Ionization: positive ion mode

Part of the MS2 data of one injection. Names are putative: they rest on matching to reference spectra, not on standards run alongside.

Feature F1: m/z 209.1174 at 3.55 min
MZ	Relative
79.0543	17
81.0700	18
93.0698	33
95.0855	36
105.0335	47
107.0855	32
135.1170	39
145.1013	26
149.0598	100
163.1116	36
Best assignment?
Ion formula C12H17O3+; adduct and structure open. Confidence 1.00.
Annotated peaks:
- 79.0543 C6H7+
- 81.0700 C6H9+
- 93.0698 C7H9+
- 95.0855 C7H11+
- 105.0335 C7H5O+
- 107.0855 C8H11+
- 135.1170 C10H15+ (C2H2O3 lost)
- 145.1013 C11H13+ (CH2O2 + H2O lost)
- 149.0598 C9H9O2+ (C3H8O lost)
- 163.1116 C11H15O+ (CH2O2 lost)

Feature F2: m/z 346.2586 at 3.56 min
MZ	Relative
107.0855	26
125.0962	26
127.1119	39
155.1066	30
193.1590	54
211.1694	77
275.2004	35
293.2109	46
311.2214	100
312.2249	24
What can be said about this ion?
Likely formula C18H32O5 ([M+NH4]+, ion C18H36NO5+). Confidence 0.92.
Annotated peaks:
- 107.0855 C8H11+
- 125.0962 C8H13O+
- 127.1119 C8H15O+
- 155.1066 C9H15O2+
- 211.1694 C13H23O2+
- 275.2004 C18H27O2+ (H9NO3 lost)
- 293.2109 C18H29O3+ (2 H2O + NH3 lost)
- 311.2214 C18H31O4+ (H2O + NH3 lost)

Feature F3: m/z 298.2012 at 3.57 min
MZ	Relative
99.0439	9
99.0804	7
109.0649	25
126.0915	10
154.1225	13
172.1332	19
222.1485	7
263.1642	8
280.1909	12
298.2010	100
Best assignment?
Ion formula C16H28NO4+; adduct and structure open. Confidence 0.99.
Annotated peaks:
- 99.0439 C5H7O2+
- 99.0804 C6H11O+
- 109.0649 C7H9O+
- 126.0915 C7H12NO+
- 154.1225 C9H16NO+
- 172.1332 C9H18NO2+
- 222.1485 C13H20NO2+ (C3H8O2 lost)
- 263.1642 C16H23O3+ (H2O + NH3 lost)
- 280.1909 C16H26NO3+ (H2O lost)
- 298.2010 precursor

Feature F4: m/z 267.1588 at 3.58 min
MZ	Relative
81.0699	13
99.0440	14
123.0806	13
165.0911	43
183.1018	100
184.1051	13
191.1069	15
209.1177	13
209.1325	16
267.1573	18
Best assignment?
Ion formula C15H23O4+; adduct and structure open. Confidence 1.00.
Annotated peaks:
- 81.0699 C6H9+
- 99.0440 C5H7O2+
- 123.0806 C8H11O+
- 165.0911 C10H13O2+
- 183.1018 C10H15O3+ (C5H8O lost)
- 191.1069 C12H15O2+ (C3H8O2 lost)
- 209.1177 C12H17O3+ (C3H6O lost)
- 267.1573 precursor

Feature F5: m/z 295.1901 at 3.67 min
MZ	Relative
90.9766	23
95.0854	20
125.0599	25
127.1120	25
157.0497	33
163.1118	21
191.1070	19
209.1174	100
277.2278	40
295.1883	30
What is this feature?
Ion formula C17H27O4+; adduct and structure open. Confidence 0.99.
Annotated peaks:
- 95.0854 C7H11+
- 125.0599 C7H9O2+
- 127.1120 C8H15O+
- 157.0497 C7H9O4+
- 163.1118 C11H15O+
- 191.1070 C12H15O2+
- 209.1174 C12H17O3+ (C5H10O lost)
- 295.1883 precursor

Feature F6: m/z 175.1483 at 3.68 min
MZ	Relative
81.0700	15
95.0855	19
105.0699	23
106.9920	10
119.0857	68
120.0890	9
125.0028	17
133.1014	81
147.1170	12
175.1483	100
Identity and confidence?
Ion formula C13H19+; adduct and structure open. May be an in-source fragment. Confidence 1.00.
Annotated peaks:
- 81.0700 C6H9+ (C7H10 lost)
- 95.0855 C7H11+ (C6H8 lost)
- 105.0699 C8H9+ (C5H10 lost)
- 119.0857 C9H11+ (C4H8 lost)
- 133.1014 C10H13+ (C3H6 lost)
- 147.1170 C11H15+ (C2H4 lost)
- 175.1483 precursor

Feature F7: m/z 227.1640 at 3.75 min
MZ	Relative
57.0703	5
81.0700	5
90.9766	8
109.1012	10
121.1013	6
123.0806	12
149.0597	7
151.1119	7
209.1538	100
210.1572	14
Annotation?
Ion formula C13H23O3+; adduct and structure open. Confidence 1.00.
Annotated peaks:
- 57.0703 C4H9+
- 81.0700 C6H9+
- 109.1012 C8H13+
- 121.1013 C9H13+
- 123.0806 C8H11O+
- 151.1119 C10H15O+ (C3H8O2 lost)
- 209.1538 C13H21O2+ (H2O lost)

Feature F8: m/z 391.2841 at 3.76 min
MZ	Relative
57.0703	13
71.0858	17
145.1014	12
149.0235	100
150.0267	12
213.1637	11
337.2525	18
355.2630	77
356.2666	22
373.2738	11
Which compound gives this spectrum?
Ion formula C24H39O4+; adduct and structure open. Likely class: Steroids and steroid derivatives. Confidence 1.00.
Annotated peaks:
- 57.0703 C4H9+
- 71.0858 C5H11+
- 145.1014 C11H13+
- 149.0235 C8H5O3+
- 213.1637 C16H21+
- 337.2525 C24H33O+ (3 H2O lost)
- 355.2630 C24H35O2+ (2 H2O lost)
- 373.2738 C24H37O3+ (H2O lost)

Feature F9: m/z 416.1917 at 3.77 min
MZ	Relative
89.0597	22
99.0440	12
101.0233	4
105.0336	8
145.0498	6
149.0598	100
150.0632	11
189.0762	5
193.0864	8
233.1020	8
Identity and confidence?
Likely formula C19H26O9 ([M+NH4]+, ion C19H30NO9+). Likely class: Benzene and substituted derivatives. Confidence 0.98.
Candidates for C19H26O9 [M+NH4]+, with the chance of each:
- O=C(CCC(=O)OCCOCCOC(=O)c1ccccc1)OCCOCCO (in silico) (21%)
- other (79%)
Annotated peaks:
- 89.0597 C4H9O2+
- 99.0440 C5H7O2+
- 105.0336 C7H5O+
- 145.0498 C6H9O4+
- 149.0598 C9H9O2+
- 189.0762 C8H13O5+
- 193.0864 C11H13O3+
- 233.1020 C10H17O6+

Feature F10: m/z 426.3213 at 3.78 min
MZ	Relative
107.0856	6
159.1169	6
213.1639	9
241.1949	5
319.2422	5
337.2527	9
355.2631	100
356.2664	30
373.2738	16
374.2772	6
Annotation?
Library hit: cholic acid; C24H40O5; [M+NH4]+; CC(CCC(=O)O)C1CCC2C3C(O)CC4CC(O)CCC4(C)C3CC(O)C12C.
Annotated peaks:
- 107.0856 C8H11+
- 159.1169 C12H15+
- 213.1639 C16H21+
- 337.2527 C24H33O+ (H11NO4 lost)
- 355.2631 C24H35O2+ (H9NO3 lost)
- 373.2738 C24H37O3+ (2 H2O + NH3 lost)

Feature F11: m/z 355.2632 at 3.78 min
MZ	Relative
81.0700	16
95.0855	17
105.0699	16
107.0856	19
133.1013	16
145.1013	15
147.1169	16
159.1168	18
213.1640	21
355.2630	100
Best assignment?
Ion formula C24H35O2+; adduct and structure open. Confidence 1.00.
Annotated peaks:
- 81.0700 C6H9+
- 95.0855 C7H11+
- 105.0699 C8H9+
- 107.0856 C8H11+
- 133.1013 C10H13+
- 145.1013 C11H13+
- 147.1169 C11H15+
- 159.1168 C12H15+
- 213.1640 C16H21+
- 355.2630 precursor

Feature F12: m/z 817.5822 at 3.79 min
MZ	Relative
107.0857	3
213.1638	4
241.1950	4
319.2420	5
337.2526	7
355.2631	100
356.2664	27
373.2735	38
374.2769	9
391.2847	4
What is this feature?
Ion formula C48H81O10+; adduct and structure open. Confidence 1.00.
Candidates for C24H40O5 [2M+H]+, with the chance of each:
- cholic acid, CC(CCC(=O)O)C1CCC2C3C(O)CC4CC(O)CCC4(C)C3CC(O)C12C (30%)
- other (70%)
Annotated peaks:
- 241.1950 C18H25+
- 319.2420 C24H31+
- 337.2526 C24H33O+
- 355.2631 C24H35O2+
- 373.2735 C24H37O3+

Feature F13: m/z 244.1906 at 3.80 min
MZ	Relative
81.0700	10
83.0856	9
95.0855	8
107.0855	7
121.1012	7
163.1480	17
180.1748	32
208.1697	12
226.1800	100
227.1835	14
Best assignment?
Likely formula C13H25NO3 ([M+H]+, ion C13H26NO3+). Confidence 0.98.
Candidates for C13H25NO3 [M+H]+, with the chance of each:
- 13-amino-13-oxotridecanoic acid, NC(=O)CCCCCCCCCCCC(=O)O (in silico) (21%)
- other (79%)
Annotated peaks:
- 81.0700 C6H9+
- 83.0856 C6H11+
- 95.0855 C7H11+
- 107.0855 C8H11+
- 121.1012 C9H13+
- 163.1480 C12H19+ (CH7NO3 lost)
- 180.1748 C12H22N+ (CH2O2 + H2O lost)
- 208.1697 C13H22NO+ (2 H2O lost)
- 226.1800 C13H24NO2+ (H2O lost)

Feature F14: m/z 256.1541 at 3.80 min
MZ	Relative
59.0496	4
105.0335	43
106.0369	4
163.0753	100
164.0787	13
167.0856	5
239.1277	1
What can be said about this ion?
Ion formula C13H22NO4+; adduct and structure open. Confidence 1.00.
Annotated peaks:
- 59.0496 C3H7O+
- 105.0335 C7H5O+
- 163.0753 C10H11O2+ (C3H11NO2 lost)
- 167.0856 C13H11+ (H11NO4 lost)

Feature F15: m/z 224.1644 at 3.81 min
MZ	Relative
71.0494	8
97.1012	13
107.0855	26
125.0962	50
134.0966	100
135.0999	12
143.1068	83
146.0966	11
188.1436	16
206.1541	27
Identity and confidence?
Ion formula C13H22NO2+; adduct and structure open. Confidence 1.00.
Annotated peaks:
- 71.0494 C4H7O+
- 97.1012 C7H13+
- 107.0855 C8H11+
- 125.0962 C8H13O+ (C5H9NO lost)
- 134.0966 C9H12N+ (C4H10O2 lost)
- 143.1068 C8H15O2+ (C5H7N lost)
- 146.0966 C10H12N+ (C3H10O2 lost)
- 188.1436 C13H18N+ (2 H2O lost)
- 206.1541 C13H20NO+ (H2O lost)

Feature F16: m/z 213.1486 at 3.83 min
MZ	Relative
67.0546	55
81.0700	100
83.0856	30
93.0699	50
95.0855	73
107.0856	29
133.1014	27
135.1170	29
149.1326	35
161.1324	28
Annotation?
Ion formula C12H21O3+; adduct and structure open. Confidence 1.00.
Annotated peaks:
- 67.0546 C5H7+
- 81.0700 C6H9+
- 83.0856 C6H11+
- 93.0699 C7H9+
- 95.0855 C7H11+
- 107.0856 C8H11+
- 133.1014 C10H13+ (C2H8O3 lost)
- 135.1170 C10H15+ (C2H6O3 lost)
- 149.1326 C11H17+ (CH2O2 + H2O lost)

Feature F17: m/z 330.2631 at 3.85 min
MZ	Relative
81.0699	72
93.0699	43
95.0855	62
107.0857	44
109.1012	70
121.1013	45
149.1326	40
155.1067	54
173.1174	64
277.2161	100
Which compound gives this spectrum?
Likely formula C18H32O4 ([M+NH4]+, ion C18H36NO4+). Confidence 0.96.
Annotated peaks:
- 81.0699 C6H9+
- 93.0699 C7H9+
- 95.0855 C7H11+
- 107.0857 C8H11+
- 109.1012 C8H13+
- 121.1013 C9H13+
- 149.1326 C11H17+
- 155.1067 C9H15O2+
- 173.1174 C9H17O3+
- 277.2161 C18H29O2+ (2 H2O + NH3 lost)

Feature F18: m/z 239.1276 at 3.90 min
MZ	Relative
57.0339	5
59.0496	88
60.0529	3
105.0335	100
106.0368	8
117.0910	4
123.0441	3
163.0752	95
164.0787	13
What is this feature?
Likely formula C13H18O4 ([M+H]+, ion C13H19O4+). Likely class: Benzene and substituted derivatives. Confidence 0.99.
Candidates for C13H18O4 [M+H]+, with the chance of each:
- 1-(1-hydroxypropan-2-yloxy)propan-2-yl benzoate, CC(CO)OCC(C)OC(=O)c1ccccc1 (5%)
- 3-(3-hydroxypropoxy)propyl benzoate, O=C(OCCCOCCCO)c1ccccc1 (4%)
- 1-(2-hydroxypropoxy)propan-2-yl benzoate, CC(O)COCC(C)OC(=O)c1ccccc1 (3%)
- other (88%)
Annotated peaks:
- 57.0339 C3H5O+
- 59.0496 C3H7O+
- 105.0335 C7H5O+
- 117.0910 C6H13O2+
- 163.0752 C10H11O2+ (C3H8O2 lost)

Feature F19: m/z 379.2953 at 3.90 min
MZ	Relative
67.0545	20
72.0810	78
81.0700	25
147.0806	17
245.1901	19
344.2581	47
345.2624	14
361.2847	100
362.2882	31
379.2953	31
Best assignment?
Likely formula C22H38N2O3 ([M+H]+, ion C22H39N2O3+). Confidence 0.87.
Annotated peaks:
- 67.0545 C5H7+
- 72.0810 C4H10N+
- 81.0700 C6H9+
- 147.0806 C10H11O+
- 245.1901 C17H25O+
- 344.2581 C22H34NO2+ (H2O + NH3 lost)
- 361.2847 C22H37N2O2+ (H2O lost)
- 379.2953 precursor

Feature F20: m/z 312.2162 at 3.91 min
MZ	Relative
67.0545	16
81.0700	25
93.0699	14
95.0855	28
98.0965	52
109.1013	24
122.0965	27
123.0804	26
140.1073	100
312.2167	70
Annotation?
Ion formula C17H30NO4+; adduct and structure open. Confidence 0.99.
Annotated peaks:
- 67.0545 C5H7+
- 81.0700 C6H9+
- 93.0699 C7H9+
- 95.0855 C7H11+
- 98.0965 C6H12N+
- 109.1013 C8H13+
- 122.0965 C8H12N+
- 123.0804 C8H11O+
- 140.1073 C8H14NO+
- 312.2167 precursor

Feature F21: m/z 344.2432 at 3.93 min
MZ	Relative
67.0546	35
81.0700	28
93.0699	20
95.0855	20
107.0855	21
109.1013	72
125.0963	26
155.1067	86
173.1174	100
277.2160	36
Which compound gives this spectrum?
Ion formula probably C18H34NO5+. Confidence 0.78.
Annotated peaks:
- 67.0546 C5H7+
- 81.0700 C6H9+
- 93.0699 C7H9+
- 95.0855 C7H11+
- 107.0855 C8H11+
- 109.1013 C8H13+
- 125.0963 C8H13O+
- 155.1067 C9H15O2+
- 173.1174 C9H17O3+

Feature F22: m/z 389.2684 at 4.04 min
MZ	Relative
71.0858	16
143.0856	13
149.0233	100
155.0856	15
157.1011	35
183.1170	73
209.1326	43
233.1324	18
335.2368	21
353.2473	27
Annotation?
Ion formula C24H37O4+; adduct and structure open. Confidence 0.97.
Annotated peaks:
- 71.0858 C5H11+
- 143.0856 C11H11+
- 149.0233 C8H5O3+
- 155.0856 C12H11+
- 157.1011 C12H13+
- 183.1170 C14H15+
- 209.1326 C16H17+
- 335.2368 C24H31O+ (3 H2O lost)
- 353.2473 C24H33O2+ (2 H2O lost)

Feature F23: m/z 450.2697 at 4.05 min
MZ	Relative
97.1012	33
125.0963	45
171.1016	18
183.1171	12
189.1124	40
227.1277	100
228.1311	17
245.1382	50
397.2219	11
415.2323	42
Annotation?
Ion formula probably C21H40NO9+.
Annotated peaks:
- 97.1012 C7H13+
- 125.0963 C8H13O+
- 171.1016 C9H15O3+
- 183.1171 C14H15+
- 189.1124 C9H17O4+
- 227.1277 C12H19O4+
- 245.1382 C12H21O5+
- 397.2219 C21H33O7+ (2 H2O + NH3 lost)
- 415.2323 C21H35O8+ (H2O + NH3 lost)

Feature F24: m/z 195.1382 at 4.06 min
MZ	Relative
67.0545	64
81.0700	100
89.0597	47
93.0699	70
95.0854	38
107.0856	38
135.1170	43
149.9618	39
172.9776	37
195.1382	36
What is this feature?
Ion formula C12H19O2+; adduct and structure open. Confidence 1.00.
Annotated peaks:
- 67.0545 C5H7+
- 81.0700 C6H9+
- 93.0699 C7H9+
- 95.0854 C7H11+
- 107.0856 C8H11+ (C4H8O2 lost)
- 135.1170 C10H15+ (C2H4O2 lost)
- 195.1382 precursor

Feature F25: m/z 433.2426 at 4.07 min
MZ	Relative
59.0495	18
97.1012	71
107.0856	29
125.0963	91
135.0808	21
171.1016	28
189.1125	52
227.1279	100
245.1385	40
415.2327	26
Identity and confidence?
Ion formula probably C21H37O9+.
Annotated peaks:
- 59.0495 C3H7O+
- 97.1012 C7H13+
- 107.0856 C8H11+
- 125.0963 C8H13O+
- 135.0808 C9H11O+
- 171.1016 C9H15O3+
- 189.1125 C9H17O4+
- 227.1279 C12H19O4+
- 245.1385 C12H21O5+
- 415.2327 C21H35O8+ (H2O lost)

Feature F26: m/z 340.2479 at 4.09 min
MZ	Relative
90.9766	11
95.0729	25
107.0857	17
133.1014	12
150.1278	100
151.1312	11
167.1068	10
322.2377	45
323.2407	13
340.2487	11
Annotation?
Likely formula C19H33NO4 ([M+H]+, ion C19H34NO4+). Confidence 0.87.
Annotated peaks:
- 107.0857 C8H11+
- 133.1014 C10H13+
- 150.1278 C10H16N+
- 167.1068 C10H15O2+
- 322.2377 C19H32NO3+ (H2O lost)
- 340.2487 precursor

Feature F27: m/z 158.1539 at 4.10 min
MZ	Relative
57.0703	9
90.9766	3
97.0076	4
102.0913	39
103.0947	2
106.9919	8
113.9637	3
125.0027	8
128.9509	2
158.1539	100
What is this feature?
Ion formula C9H20NO+; adduct and structure open. Confidence 1.00.
Annotated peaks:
- 57.0703 C4H9+
- 102.0913 C5H12NO+ (C4H8 lost)
- 158.1539 precursor

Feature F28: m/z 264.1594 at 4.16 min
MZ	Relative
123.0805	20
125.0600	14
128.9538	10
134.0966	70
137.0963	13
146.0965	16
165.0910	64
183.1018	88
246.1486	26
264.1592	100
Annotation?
Ion formula C15H22NO3+; adduct and structure open. Confidence 0.99.
Annotated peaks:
- 123.0805 C8H11O+
- 125.0600 C7H9O2+
- 134.0966 C9H12N+
- 137.0963 C9H13O+
- 146.0965 C10H12N+
- 165.0910 C10H13O2+ (C5H9NO lost)
- 183.1018 C10H15O3+ (C5H7N lost)
- 246.1486 C15H20NO2+ (H2O lost)
- 264.1592 precursor

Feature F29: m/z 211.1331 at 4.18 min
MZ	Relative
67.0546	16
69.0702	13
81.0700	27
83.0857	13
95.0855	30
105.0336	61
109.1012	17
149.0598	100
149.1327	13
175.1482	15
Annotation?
Ion formula C12H19O3+; adduct and structure open. Confidence 1.00.
Annotated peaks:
- 67.0546 C5H7+
- 69.0702 C5H9+
- 81.0700 C6H9+
- 83.0857 C6H11+
- 95.0855 C7H11+
- 105.0336 C7H5O+
- 109.1012 C8H13+
- 149.0598 C9H9O2+ (C3H10O lost)
- 149.1327 C11H17+ (CH2O3 lost)

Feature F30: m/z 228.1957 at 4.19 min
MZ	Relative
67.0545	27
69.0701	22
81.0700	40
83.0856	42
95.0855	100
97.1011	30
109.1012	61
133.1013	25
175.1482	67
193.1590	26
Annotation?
Ion formula C13H26NO2+; adduct and structure open. Confidence 1.00.
Annotated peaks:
- 67.0545 C5H7+
- 69.0701 C5H9+
- 81.0700 C6H9+
- 83.0856 C6H11+
- 95.0855 C7H11+
- 97.1011 C7H13+
- 109.1012 C8H13+
- 133.1013 C10H13+ (C3H13NO2 lost)
- 175.1482 C13H19+ (2 H2O + NH3 lost)
- 193.1590 C13H21O+ (H2O + NH3 lost)
